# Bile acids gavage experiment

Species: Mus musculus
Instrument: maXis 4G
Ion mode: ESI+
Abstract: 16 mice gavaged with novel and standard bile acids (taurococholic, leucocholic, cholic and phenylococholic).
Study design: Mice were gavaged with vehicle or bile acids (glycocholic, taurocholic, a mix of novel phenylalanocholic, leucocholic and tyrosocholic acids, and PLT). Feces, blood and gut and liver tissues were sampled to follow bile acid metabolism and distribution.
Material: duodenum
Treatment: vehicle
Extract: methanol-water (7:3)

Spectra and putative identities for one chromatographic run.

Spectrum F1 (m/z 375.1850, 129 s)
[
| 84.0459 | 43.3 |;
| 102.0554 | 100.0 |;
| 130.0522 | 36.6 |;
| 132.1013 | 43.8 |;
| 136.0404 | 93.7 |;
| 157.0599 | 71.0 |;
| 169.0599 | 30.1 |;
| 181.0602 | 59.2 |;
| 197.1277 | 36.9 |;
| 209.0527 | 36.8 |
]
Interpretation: C15H27N4O7+; most likely C15H26N4O7 as [M+H]+. No structure assigned. (p = 0.94).
Peak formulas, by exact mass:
197.1277 C10H17N2O2+ (C5H10N2O5 lost)
181.0602 C8H9N2O3+ (C7H18N2O4 lost)
169.0599 C7H9N2O3+
157.0599 C6H9N2O3+
132.1013 C6H14NO2+
130.0522 C8H6N2+•
102.0554 C4H8NO2+

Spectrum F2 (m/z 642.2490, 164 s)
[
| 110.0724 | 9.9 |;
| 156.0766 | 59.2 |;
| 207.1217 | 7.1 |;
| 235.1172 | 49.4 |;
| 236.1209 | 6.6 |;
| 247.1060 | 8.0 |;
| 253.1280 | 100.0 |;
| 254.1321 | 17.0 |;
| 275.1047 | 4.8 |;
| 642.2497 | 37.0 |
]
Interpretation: C29H36N7O10+; most likely C29H35N7O10 as [M+H]+. No structure assigned. Likely class: Polypeptides. (p = 0.98).
Peak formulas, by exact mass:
642.2497 C29H36N7O10+ (precursor)
275.1047 C15H11N6+
253.1280 C10H21O7+
235.1172 C10H19O6+
156.0766 C6H10N3O2+
Ranked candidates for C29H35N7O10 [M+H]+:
O=C(O)CC(NC(=O)C(Cc1ccc(O)cc1)NC(=O)C1CCC(=O)N1)C(=O)N1CCCC1C(=O)NC(Cc1cnc[nH]1)C(=O)O (in silico) 22%
something else 78%

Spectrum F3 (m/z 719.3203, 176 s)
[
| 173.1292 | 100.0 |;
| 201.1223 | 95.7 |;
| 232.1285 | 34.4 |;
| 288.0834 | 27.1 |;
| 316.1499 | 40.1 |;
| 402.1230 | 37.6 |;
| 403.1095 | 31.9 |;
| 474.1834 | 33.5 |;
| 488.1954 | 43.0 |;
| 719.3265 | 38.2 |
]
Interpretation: Formula only (level 4): C37H41F3N8O4, [M+H]+.
Peak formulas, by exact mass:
719.3265 C37H42F3N8O4+ (precursor)
232.1285 C9H18N3O4+
173.1292 C8H17N2O2+

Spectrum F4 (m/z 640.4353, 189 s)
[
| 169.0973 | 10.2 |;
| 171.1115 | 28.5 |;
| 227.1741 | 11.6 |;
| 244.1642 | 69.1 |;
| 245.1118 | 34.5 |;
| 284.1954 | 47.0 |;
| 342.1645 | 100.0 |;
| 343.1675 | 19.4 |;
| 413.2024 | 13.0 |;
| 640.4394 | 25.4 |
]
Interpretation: C31H58N7O7+; most likely C31H57N7O7 as [M+H]+. No structure assigned. (p = 0.91).
Peak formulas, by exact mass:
640.4394 C31H58N7O7+ (precursor)
413.2024 C18H29N4O7+
245.1118 C8H15N5O4+•
169.0973 C8H13N2O2+

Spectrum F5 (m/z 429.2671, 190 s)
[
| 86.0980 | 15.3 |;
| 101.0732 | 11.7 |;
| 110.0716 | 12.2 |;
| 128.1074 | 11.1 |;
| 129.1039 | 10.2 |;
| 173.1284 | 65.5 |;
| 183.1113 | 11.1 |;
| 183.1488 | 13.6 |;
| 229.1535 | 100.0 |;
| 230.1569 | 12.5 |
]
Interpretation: C20H37N4O6+; most likely C20H36N4O6 as [M+H]+. No structure assigned. (p = 0.96).
Peak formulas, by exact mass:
229.1535 C11H21N2O3+
183.1488 C10H19N2O+
173.1284 C8H17N2O2+
128.1074 C7H14NO+
110.0716 C5H8N3+
Ranked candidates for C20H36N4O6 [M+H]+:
CCC(C)C(NC(=O)C1CCCN1C(=O)C(NC(=O)C(N)C(C)O)C(C)C)C(=O)O (in silico) 7%
CC(C)CC(NC(=O)C1CCCN1C(=O)C(NC(=O)C(N)C(C)O)C(C)C)C(=O)O (in silico) 6%
something else 87%

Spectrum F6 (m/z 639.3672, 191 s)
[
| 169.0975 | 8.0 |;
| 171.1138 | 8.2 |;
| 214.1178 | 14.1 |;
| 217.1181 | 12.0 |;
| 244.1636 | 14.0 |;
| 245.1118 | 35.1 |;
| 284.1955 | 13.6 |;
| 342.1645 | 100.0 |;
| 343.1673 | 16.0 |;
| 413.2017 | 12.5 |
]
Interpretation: C30H51N6O9+; most likely C30H50N6O9 as [M+H]+. No structure assigned. Likely class: Polypeptides. (p = 0.92).
Peak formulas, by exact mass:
413.2017 C18H29N4O7+
245.1118 C8H15N5O4+•
217.1181 C9H17N2O4+
214.1178 C9H16N3O3+
171.1138 C8H15N2O2+
169.0975 C8H13N2O2+

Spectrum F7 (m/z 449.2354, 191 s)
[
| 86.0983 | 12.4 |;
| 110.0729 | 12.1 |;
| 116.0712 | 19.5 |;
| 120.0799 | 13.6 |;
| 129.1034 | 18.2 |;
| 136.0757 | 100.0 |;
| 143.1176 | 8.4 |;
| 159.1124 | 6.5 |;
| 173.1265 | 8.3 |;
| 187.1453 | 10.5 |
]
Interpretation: C22H33N4O6+; most likely C22H32N4O6 as [M+H]+. No structure assigned. (p = 0.90).
Peak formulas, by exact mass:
159.1124 C7H15N2O2+
143.1176 C7H15N2O+
136.0757 C8H10NO+
120.0799 C8H10N+
116.0712 C5H10NO2+

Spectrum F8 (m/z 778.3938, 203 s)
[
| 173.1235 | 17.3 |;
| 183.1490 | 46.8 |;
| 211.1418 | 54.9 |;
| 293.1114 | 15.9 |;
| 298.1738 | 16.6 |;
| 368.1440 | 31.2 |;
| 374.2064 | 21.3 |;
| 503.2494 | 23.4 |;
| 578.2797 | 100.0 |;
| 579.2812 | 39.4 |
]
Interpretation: C36H56N7O12+; most likely C36H55N7O12 as [M+H]+. No structure assigned. Likely class: Polypeptides. (p = 0.94).
Peak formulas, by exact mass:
374.2064 C20H28N3O4+
211.1418 C9H17N5O+•
183.1490 C10H19N2O+

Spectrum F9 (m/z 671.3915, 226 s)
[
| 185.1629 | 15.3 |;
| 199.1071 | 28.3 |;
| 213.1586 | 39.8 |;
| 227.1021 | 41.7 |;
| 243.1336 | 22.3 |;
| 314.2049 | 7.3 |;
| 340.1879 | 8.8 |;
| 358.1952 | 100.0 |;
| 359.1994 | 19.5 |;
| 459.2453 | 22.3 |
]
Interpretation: C31H55N6O10+; most likely C31H54N6O10 as [M+H]+. No structure assigned. (p = 0.93).
Peak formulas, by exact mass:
459.2453 C20H35N4O8+
314.2049 C10H28N5O6+
243.1336 C11H19N2O4+
227.1021 C10H15N2O4+
199.1071 C9H15N2O3+

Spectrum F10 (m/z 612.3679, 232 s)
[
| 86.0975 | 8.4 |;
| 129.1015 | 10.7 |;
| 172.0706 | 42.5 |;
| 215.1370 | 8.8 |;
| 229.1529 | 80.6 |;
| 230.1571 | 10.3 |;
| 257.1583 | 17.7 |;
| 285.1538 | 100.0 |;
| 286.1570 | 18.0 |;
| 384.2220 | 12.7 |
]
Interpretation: C28H50N7O8+; most likely C28H49N7O8 as [M+H]+. No structure assigned. (p = 0.91).
Peak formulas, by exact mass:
285.1538 C11H25O8+
257.1583 C9H19N7O2+•

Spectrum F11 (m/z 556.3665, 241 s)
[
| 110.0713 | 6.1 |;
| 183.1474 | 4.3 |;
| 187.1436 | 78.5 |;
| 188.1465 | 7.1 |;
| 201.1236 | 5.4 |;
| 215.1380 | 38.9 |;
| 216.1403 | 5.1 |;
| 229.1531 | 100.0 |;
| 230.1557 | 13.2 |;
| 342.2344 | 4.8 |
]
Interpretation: C27H50N5O7+; most likely C27H49N5O7 as [M+H]+. No structure assigned. Likely class: Polypeptides. (p = 0.98).
Peak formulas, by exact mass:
342.2344 C12H32N5O6+
215.1380 C10H19N2O3+
201.1236 C9H17N2O3+
187.1436 C9H19N2O2+
110.0713 C5H8N3+

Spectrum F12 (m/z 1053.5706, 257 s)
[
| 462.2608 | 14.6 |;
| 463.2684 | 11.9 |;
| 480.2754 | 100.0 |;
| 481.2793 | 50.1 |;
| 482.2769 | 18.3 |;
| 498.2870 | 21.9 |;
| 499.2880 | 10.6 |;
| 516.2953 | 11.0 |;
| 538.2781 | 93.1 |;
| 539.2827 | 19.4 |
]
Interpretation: Ion formula probably C52H90N2NaO14S2+. (p = 0.65).
Peak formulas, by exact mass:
462.2608 C27H37NNaO4+

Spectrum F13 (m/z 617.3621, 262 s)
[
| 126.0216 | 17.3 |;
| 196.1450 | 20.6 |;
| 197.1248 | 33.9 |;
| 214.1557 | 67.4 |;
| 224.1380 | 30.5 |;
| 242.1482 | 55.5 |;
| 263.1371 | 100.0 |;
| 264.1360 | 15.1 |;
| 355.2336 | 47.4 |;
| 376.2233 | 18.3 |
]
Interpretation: C31H49N6O7+; most likely C31H48N6O7 as [M+H]+. No structure assigned. Likely class: Polypeptides. (p = 0.92).
Peak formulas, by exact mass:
376.2233 C20H30N3O4+
355.2336 C17H31N4O4+
242.1482 C9H18N6O2+•
224.1380 C9H16N6O+•
214.1557 C10H20N3O2+
197.1248 C5H17N4O4+
196.1450 C10H18N3O+

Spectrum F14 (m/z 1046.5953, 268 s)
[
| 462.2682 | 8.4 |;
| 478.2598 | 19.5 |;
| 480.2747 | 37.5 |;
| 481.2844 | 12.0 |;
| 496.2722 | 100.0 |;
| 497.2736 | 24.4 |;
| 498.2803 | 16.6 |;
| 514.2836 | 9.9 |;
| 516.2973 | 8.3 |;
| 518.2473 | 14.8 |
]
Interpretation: No annotation.

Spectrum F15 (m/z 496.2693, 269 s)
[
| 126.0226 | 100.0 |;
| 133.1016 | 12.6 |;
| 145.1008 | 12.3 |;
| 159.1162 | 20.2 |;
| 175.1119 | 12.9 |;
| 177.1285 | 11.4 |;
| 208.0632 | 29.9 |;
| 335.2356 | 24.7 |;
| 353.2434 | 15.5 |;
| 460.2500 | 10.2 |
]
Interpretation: The ion is C26H42NO6S+. Likely class: Steroids and steroid derivatives. (p = 1.00) Possibly an in-source product of F14.
Peak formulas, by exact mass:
460.2500 C26H38NO4S+ (2 H2O lost)
335.2356 C24H31O+ (C2H11NO5S lost)
208.0632 C7H14NO4S+
175.1119 C12H15O+
159.1162 C12H15+
145.1008 C11H13+
133.1016 C10H13+
126.0226 C2H8NO3S+

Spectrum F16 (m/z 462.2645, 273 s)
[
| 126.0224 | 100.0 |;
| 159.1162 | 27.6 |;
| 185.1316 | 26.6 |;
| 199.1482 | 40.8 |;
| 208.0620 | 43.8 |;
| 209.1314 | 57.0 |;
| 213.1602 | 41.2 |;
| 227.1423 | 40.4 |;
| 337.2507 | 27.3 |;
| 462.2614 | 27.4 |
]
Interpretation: The ion is C26H40NO4S+. Another ion of the same compound would help confirm this. (p = 0.97).
Peak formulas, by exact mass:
227.1423 C16H19O+
209.1314 C16H17+
199.1482 C15H19+
185.1316 C14H17+
159.1162 C12H15+
126.0224 C2H8NO3S+

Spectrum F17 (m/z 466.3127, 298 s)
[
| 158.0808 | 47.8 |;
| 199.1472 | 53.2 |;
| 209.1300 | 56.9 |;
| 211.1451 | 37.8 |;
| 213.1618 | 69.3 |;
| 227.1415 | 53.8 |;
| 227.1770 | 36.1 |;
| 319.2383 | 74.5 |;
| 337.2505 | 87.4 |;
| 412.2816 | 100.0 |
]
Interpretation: [M+H]+ of glycocholic acid (C26H43NO6); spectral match. CC(CCC(=O)NCC(=O)O)C1CCC2C3C(O)CC4CC(O)CCC4(C)C3CC(O)C12C No standard was run, so an isomer is possible. (Steroids and steroid derivatives).
Peak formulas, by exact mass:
412.2816 C23H40O6+•
199.1472 C15H19+
158.0808 C7H12NO3+ (*C(C)CCC(=O)NCC(=O)O)

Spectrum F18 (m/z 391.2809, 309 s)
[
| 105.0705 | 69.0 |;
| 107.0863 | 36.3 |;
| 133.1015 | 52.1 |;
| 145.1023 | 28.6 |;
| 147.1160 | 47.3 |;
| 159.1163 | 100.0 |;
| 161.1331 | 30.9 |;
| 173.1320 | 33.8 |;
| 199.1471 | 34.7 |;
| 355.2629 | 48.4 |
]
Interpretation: The ion is C24H39O4+. Likely class: Steroids and steroid derivatives. (p = 1.00).
Peak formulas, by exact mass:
355.2629 C24H35O2+ (2 H2O lost)
199.1471 C15H19+ (C9H20O4 lost)
173.1320 C13H17+
161.1331 C12H17+
159.1163 C12H15+
147.1160 C11H15+
133.1015 C10H13+
107.0863 C8H11+
105.0705 C8H9+

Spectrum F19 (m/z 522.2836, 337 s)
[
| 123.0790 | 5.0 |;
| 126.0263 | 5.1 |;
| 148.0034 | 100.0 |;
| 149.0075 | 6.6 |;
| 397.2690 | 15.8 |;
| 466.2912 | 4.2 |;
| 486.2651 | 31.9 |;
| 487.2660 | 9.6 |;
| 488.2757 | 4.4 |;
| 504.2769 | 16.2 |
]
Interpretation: The ion is C26H45NNaO6S+. Likely class: Steroids and steroid derivatives. (p = 1.00).
Peak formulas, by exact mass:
504.2769 C26H43NNaO5S+ (H2O lost)

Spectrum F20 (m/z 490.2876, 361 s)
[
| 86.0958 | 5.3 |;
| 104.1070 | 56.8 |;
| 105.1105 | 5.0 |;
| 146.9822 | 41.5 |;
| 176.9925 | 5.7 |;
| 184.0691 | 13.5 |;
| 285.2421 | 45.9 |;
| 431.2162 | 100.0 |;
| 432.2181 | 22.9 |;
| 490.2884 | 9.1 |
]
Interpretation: C22H46NO7P, [M+Na]+: LPC 14:0 or an isomer (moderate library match). Class: lysophosphatidylcholine.
Peak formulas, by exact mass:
490.2884 C22H46NNaO7P+ (precursor)
431.2162 C19H37NaO7P+ (C3H9N lost)
285.2421 C17H33O3+
176.9925 C3H7NaO5P+
146.9822 C2H5NaO4P+
104.1070 C5H14NO+
86.0958 C5H12N+

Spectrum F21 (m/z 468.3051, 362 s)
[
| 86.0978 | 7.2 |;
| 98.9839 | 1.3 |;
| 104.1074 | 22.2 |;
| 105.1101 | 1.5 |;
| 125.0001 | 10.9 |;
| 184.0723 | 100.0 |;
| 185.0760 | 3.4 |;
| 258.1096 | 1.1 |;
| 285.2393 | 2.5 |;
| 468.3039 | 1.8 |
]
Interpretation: LPC 14:0, C22H46NO7P, [M+H]+; lysophosphatidylcholine by its class-specific fragments. The spectrum gives chain length, not branching or attachment site.
Peak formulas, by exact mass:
468.3039 C22H47NO7P+ (precursor)
184.0723 C5H15NO4P+
125.0001 C2H6O4P+
104.1074 C5H14NO+

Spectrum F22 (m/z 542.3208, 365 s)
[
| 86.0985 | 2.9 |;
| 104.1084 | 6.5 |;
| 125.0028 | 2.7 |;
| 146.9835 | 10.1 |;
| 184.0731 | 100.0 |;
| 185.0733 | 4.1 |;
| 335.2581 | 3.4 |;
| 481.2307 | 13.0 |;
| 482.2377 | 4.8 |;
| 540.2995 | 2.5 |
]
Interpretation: The ion is C28H49NO7P+. Likely class: Glycerophospholipids. (p = 0.99).
Peak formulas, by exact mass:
184.0731 C5H15NO4P+
146.9835 C4H4O4P+

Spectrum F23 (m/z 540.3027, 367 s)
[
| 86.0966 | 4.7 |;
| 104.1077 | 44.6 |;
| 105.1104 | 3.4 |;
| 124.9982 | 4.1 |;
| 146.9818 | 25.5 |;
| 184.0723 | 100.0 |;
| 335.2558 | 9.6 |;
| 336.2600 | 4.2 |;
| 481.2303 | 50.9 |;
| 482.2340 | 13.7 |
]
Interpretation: The ion is C26H48NNaO7P+. Likely class: Glycerophospholipids. (p = 0.99).
Peak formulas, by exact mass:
481.2303 C23H39NaO7P+ (C3H9N lost)
335.2558 C19H36NaO3+
146.9818 C2H5NaO4P+
104.1077 C5H14NO+
86.0966 C5H12N+

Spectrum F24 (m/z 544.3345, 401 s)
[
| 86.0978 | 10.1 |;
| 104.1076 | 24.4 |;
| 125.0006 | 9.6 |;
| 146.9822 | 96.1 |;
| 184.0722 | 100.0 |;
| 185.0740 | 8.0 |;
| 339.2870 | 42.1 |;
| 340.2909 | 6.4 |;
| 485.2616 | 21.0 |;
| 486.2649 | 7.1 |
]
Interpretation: The ion is C26H52NNaO7P+. Likely class: Glycerophospholipids. (p = 0.95).
Peak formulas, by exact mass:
485.2616 C23H43NaO7P+ (C3H9N lost)
339.2870 C19H40NaO3+
184.0722 C9H12O4+•
146.9822 C2H5NaO4P+
104.1076 C5H14NO+

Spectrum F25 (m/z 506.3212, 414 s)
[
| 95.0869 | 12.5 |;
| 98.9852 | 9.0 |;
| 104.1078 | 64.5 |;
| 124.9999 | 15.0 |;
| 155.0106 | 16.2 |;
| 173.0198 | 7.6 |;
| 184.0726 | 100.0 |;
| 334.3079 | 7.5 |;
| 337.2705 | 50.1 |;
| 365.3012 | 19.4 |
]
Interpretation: The ion is C25H49NO7P+. Likely class: Glycerophospholipids. (p = 1.00).
Peak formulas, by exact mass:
184.0726 C5H15NO4P+
155.0106 C3H8O5P+
124.9999 C2H6O4P+
104.1078 C5H14NO+

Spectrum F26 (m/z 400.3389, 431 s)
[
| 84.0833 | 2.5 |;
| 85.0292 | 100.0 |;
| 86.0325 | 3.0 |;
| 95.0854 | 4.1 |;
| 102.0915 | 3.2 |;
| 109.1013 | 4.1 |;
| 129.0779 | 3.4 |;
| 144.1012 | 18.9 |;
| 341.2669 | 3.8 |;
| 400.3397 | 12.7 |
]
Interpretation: Lipid CAR 16:0 (C23H45NO4, [M+H]+), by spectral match. Belongs to acylcarnitine.
Peak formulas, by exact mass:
400.3397 C23H46NO4+ (precursor)
341.2669 C20H37O4+ (C3H9N lost)
144.1012 C7H14NO2+
95.0854 C7H11+
85.0292 C4H5O2+

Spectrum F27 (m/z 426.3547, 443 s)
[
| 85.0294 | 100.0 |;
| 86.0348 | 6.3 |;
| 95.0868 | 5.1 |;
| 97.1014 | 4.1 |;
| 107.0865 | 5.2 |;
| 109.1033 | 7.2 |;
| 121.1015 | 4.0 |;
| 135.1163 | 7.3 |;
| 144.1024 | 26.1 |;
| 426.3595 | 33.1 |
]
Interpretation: [M+H]+ of CAR 18:1, C25H47NO4 (rule-based lipid annotation).
Peak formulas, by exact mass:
426.3595 C25H48NO4+ (precursor)
144.1024 C7H14NO2+
135.1163 C10H15+
97.1014 C7H13+

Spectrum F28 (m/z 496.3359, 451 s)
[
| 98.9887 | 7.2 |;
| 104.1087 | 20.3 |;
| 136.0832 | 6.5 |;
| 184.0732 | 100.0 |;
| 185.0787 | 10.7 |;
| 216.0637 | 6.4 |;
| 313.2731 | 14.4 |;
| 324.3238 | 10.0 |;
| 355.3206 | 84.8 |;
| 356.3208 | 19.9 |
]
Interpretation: The ion is C24H51NO7P+. Likely class: Glycerophospholipids. (p = 1.00).
Peak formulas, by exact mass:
355.3206 C22H43O3+ (C2H8NO4P lost)
313.2731 C19H37O3+ (C5H14NO4P lost)
216.0637 C5H15NO6P+
184.0732 C5H15NO4P+

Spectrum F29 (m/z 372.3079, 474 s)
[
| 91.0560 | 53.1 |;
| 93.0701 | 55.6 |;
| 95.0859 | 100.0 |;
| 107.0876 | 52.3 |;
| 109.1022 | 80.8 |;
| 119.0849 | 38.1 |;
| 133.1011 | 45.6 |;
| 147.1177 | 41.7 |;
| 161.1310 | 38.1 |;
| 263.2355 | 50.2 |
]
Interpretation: Lipid MG 18:2 (C21H38O4, [M+NH4]+); chains and positions are not fixed. (p = 0.91).
Peak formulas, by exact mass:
147.1177 C11H15+
133.1011 C10H13+
119.0849 C9H11+
95.0859 C7H11+
93.0701 C7H9+

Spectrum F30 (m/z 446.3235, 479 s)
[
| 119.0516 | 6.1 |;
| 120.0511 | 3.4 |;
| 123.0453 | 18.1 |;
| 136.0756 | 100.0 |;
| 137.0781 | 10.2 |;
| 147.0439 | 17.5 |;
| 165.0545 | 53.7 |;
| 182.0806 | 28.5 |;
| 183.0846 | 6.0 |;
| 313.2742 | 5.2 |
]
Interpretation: The ion is C27H44NO4+. Likely class: Carboxylic acids and derivatives. (p = 1.00).
Peak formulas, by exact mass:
313.2742 C19H37O3+ (C8H7NO lost)
182.0806 C9H12NO3+
165.0545 C9H9O3+
147.0439 C9H7O2+
136.0756 C8H10NO+

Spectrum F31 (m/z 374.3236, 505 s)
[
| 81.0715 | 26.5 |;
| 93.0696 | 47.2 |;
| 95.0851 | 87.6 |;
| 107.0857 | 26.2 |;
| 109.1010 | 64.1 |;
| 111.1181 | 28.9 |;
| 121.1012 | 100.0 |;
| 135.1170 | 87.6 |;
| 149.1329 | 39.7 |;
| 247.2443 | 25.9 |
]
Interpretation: Tentative: MG 18:1 (C21H40O4, [M+NH4]+). The chain is known only by its carbons and double bonds. (monoacylglycerol).
Peak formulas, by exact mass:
149.1329 C11H17+
135.1170 C10H15+
121.1012 C9H13+
109.1010 C8H13+
107.0857 C8H11+
95.0851 C7H11+
93.0696 C7H9+

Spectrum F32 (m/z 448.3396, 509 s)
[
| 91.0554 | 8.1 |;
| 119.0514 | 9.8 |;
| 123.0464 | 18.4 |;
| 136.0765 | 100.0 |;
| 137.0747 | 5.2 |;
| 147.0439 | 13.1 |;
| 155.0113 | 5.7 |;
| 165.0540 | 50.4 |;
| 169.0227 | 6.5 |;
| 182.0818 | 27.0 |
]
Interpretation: [M+H]+ of C27H45NO4; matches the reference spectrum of C(CCCCCCCCCCCCCCC)CC(=O)NC(Cc1ccc(O)cc1)C(=O)O. Chain, branch and double-bond positions are not determined.
Peak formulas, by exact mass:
182.0818 C9H12NO3+
165.0540 C9H9O3+
147.0439 C9H7O2+
136.0765 C8H10NO+

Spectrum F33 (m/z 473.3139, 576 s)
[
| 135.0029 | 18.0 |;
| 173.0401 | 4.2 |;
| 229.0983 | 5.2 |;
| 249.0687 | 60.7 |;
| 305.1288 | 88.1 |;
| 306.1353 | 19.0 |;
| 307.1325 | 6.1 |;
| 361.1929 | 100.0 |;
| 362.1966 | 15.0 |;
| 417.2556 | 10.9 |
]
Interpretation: C29H46O3P+; most likely C29H45O3P as [M+H]+. No structure assigned. Likely class: Benzene and substituted derivatives. (p = 0.92).
Peak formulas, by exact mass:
417.2556 C25H38O3P+ (C4H8 lost)
361.1929 C21H30O3P+ (C8H16 lost)
305.1288 C17H22O3P+ (C12H24 lost)
229.0983 C11H18O3P+
Ranked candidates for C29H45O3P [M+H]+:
CC(C)(C)c1ccc(OP(C)(=O)Oc2ccc(C(C)(C)C)cc2C(C)(C)C)c(C(C)(C)C)c1 25%
bis(2,4-ditert-butylphenyl) methyl phosphite, COP(Oc1ccc(C(C)(C)C)cc1C(C)(C)C)Oc1ccc(C(C)(C)C)cc1C(C)(C)C 14%
Cc1cc(C(C)(C)C)c(OP(O)Oc2ccc(C(C)(C)C)cc2C(C)(C)C)c(C(C)(C)C)c1 11%
something else 50%
